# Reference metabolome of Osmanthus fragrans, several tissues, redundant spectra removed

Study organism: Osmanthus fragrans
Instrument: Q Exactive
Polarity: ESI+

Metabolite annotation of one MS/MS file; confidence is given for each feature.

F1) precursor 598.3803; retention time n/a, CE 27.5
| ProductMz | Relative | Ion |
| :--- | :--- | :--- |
| 55.0187 | 88 | C3H3O+ |
| 57.0708 | 207 | C4H9+ |
| 67.0552 | 104 | C5H7+ |
| 69.0343 | 194 | C4H5O+ |
| 71.0500 | 91 | C4H7O+ |
| 71.0864 | 167 | C5H11+ |
| 81.0343 | 243 | C5H5O+ |
| 81.0707 | 130 | C6H9+ |
| 85.0292 | 125 | C4H5O2+ |
| 95.0862 | 184 | C7H11+ |
| 97.0291 | 294 | C5H5O2+ |
| 99.0446 | 516 | C5H7O2+ |
| 109.0289 | 437 | C6H5O2+ |
| 127.0393 | 999 | C6H7O3+ |
| 145.0496 | 168 | C6H9O4+ |
| 239.2374 | 150 | C16H31O+ |
| 383.2795 | 327 |  |
| 401.2901 | 558 | C22H41O6+ |
Interpretation: C28H56NO12+; most likely C28H52O12 as [M+NH4]+. No structure assigned. Confidence 0.99.

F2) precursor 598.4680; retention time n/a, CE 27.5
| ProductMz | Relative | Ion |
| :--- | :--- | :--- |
| 55.0551 | 155 | C4H7+ |
| 67.0551 | 651 | C5H7+ |
| 69.0708 | 161 | C5H9+ |
| 71.0500 | 158 | C4H7O+ |
| 79.0549 | 177 | C6H7+ |
| 81.0706 | 981 | C6H9+ |
| 83.0863 | 126 | C6H11+ |
| 91.0549 | 233 | C7H7+ |
| 93.0706 | 193 | C7H9+ |
| 95.0861 | 327 | C7H11+ |
| 107.0861 | 142 | C8H11+ |
| 109.1016 | 171 | C8H13+ |
| 123.1172 | 158 | C9H15+ |
| 133.1015 | 143 | C10H13+ |
| 301.2009 | 179 | C16H29O5+ |
| 337.2738 | 331 | C21H37O3+ |
| 505.3891 | 999 | C31H53O5+ |
| 563.4312 | 575 | C34H59O6+ |
Interpretation: C34H64NO7+; most likely C34H60O7 as [M+NH4]+. No structure assigned. Confidence 0.97.

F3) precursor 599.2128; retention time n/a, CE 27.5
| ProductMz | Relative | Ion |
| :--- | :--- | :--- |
| 79.0550 | 10 |  |
| 91.0549 | 18 |  |
| 93.0705 | 36 |  |
| 119.0494 | 17 |  |
| 121.1016 | 37 |  |
| 137.0599 | 12 |  |
| 145.0285 | 10 |  |
| 149.0964 | 23 |  |
| 153.0184 | 41 | C7H5O4+ |
| 271.0603 | 999 | C15H11O5+ |
| 283.0604 | 32 |  |
| 581.2014 | 10 |  |
Interpretation: Ion formula C31H35O12+; adduct and structure open. Likely class: Flavonoids. Confidence 1.00.

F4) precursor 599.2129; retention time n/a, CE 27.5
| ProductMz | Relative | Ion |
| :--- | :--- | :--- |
| 91.0548 | 12 |  |
| 93.0706 | 31 |  |
| 119.0494 | 14 |  |
| 121.1015 | 34 |  |
| 145.0285 | 10 |  |
| 149.0963 | 20 |  |
| 153.0184 | 45 | C7H5O4+ |
| 271.0602 | 999 | C15H11O5+ |
| 283.0602 | 30 |  |
| 581.2031 | 13 |  |
Interpretation: Ion formula C31H35O12+; adduct and structure open. Confidence 1.00.

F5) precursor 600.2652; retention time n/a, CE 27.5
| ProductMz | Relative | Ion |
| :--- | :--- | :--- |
| 85.0292 | 19 |  |
| 129.0702 | 50 | C10H9+ |
| 131.0857 | 62 | C10H11+ |
| 141.0699 | 18 |  |
| 144.0571 | 23 |  |
| 145.0648 | 18 |  |
| 157.0646 | 32 |  |
| 159.0807 | 111 | C11H11O+ |
| 161.0964 | 20 |  |
| 167.0708 | 25 |  |
| 170.0729 | 24 |  |
| 187.0757 | 79 | C12H11O2+ |
| 189.0911 | 32 |  |
| 204.0783 | 46 |  |
| 219.1013 | 18 |  |
| 231.1018 | 28 |  |
| 249.1123 | 999 | C14H17O4+ |
| 267.1225 | 18 |  |
Interpretation: C28H42NO13+; most likely C28H38O13 as [M+NH4]+. No structure assigned. Confidence 1.00.
Ranked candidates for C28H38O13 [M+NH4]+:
- Lyoniresinol 9'-glucoside, COc1cc(C2c3c(cc(OC)c(O)c3OC)CC(CO)C2COC2OC(CO)C(O)C(O)C2O)cc(OC)c1O (0.26)
- Lyoniresinol 9-glucoside, COc1cc(C2c3c(cc(OC)c(O)c3OC)CC(COC3OC(CO)C(O)C(O)C3O)C2CO)cc(OC)c1O (0.07)
- other (0.67)
